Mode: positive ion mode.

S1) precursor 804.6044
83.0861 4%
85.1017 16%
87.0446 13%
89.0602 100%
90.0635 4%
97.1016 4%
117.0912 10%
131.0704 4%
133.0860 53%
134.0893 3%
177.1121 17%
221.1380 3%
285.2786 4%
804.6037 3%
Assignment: C40H86NO14+; most likely C40H82O14 as [M+NH4]+. No structure assigned. RT 5.7 min.
Peak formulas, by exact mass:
- 85.1017: C6H13+
- 87.0446: C4H7O2+
- 89.0602: C4H9O2+
- 97.1016: C7H13+
- 117.0912: C6H13O2+
- 133.0860: C6H13O3+
- 177.1121: C8H17O4+
- 285.2786: C18H37O2+
- 804.6037: C40H86NO14+ precursor
Candidates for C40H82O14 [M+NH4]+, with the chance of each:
- 0.49 CCCCCCCCCCCCCCOCCOCCOCCOCCOCCOCCOCCOCCOCCOCCOCCOCCOCCO
- 0.51 none of these

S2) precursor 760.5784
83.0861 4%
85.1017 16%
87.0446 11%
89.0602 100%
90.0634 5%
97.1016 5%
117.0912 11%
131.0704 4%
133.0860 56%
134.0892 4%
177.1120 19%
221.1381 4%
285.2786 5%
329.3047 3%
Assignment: C38H82NO13+; most likely C38H78O13 as [M+NH4]+. No structure assigned. RT 5.7 min.
Peak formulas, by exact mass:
- 83.0861: C6H11+
- 85.1017: C6H13+
- 87.0446: C4H7O2+
- 89.0602: C4H9O2+
- 97.1016: C7H13+
- 117.0912: C6H13O2+
- 133.0860: C6H13O3+
- 177.1120: C8H17O4+
- 285.2786: C18H37O2+
Candidates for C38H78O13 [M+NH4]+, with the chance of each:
- 0.30 CCCCCCCCCCCCCCOCCOCCOCCOCCOCCOCCOCCOCCOCCOCCOCCOCCO
- 0.70 none of these

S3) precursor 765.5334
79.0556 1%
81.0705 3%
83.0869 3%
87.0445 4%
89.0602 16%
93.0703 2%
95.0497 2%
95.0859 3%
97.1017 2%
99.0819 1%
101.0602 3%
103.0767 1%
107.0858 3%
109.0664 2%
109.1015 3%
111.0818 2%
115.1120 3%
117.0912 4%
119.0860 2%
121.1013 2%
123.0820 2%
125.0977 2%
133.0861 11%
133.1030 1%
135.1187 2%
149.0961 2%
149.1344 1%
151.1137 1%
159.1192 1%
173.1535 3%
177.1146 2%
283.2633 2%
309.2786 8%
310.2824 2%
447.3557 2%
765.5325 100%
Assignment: C38H78NaO13+; most likely C38H78O13 as [M+Na]+. No structure assigned. This ion alone may not settle the call. RT 5.7 min.
Peak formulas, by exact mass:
- 81.0705: C6H9+
- 87.0445: C4H7O2+
- 89.0602: C4H9O2+
- 93.0703: C7H9+
- 95.0497: C6H7O+
- 95.0859: C7H11+
- 97.1017: C7H13+
- 101.0602: C5H9O2+
- 107.0858: C8H11+
- 109.1015: C8H13+
- 115.1120: C7H15O+
- 117.0912: C6H13O2+
- 119.0860: C9H11+
- 121.1013: C9H13+
- 133.0861: C6H13O3+
- 149.0961: C10H13O+
- 173.1535: C10H21O2+
- 283.2633: C18H35O2+
- 309.2786: C20H37O2+
- 765.5325: C38H78NaO13+ precursor

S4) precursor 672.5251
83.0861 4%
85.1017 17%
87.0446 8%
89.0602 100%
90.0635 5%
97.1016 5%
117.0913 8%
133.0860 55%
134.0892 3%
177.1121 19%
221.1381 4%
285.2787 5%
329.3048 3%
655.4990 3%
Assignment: C34H74NO11+; most likely C34H70O11 as [M+NH4]+. No structure assigned. RT 5.8 min.
Peak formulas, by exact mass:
- 83.0861: C6H11+
- 85.1017: C6H13+
- 87.0446: C4H7O2+
- 89.0602: C4H9O2+
- 97.1016: C7H13+
- 117.0913: C6H13O2+
- 133.0860: C6H13O3+
- 177.1121: C8H17O4+
- 285.2787: C18H37O2+
Candidates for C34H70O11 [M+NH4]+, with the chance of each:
- 0.50 CCCCCCCCCCCCCCOCCOCCOCCOCCOCCOCCOCCOCCOCCOCCO
- 0.50 none of these

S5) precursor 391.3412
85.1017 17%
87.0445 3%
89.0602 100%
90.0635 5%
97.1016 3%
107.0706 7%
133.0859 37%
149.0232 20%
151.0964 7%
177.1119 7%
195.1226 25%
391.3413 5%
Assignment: Composition C22H47O5+; not identified further. RT 5.8 min.
Peak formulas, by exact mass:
- 85.1017: C6H13+
- 107.0706: C4H11O3+
- 151.0964: C6H15O4+
- 195.1226: C8H19O5+ loss of C14H28
- 391.3413: C22H47O5+ precursor

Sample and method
Species: Homo sapiens
Instrument: Q Exactive
Preparation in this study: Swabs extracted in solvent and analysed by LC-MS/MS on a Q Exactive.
Run details: material: skin swab
Title: MS Group 3 through 3
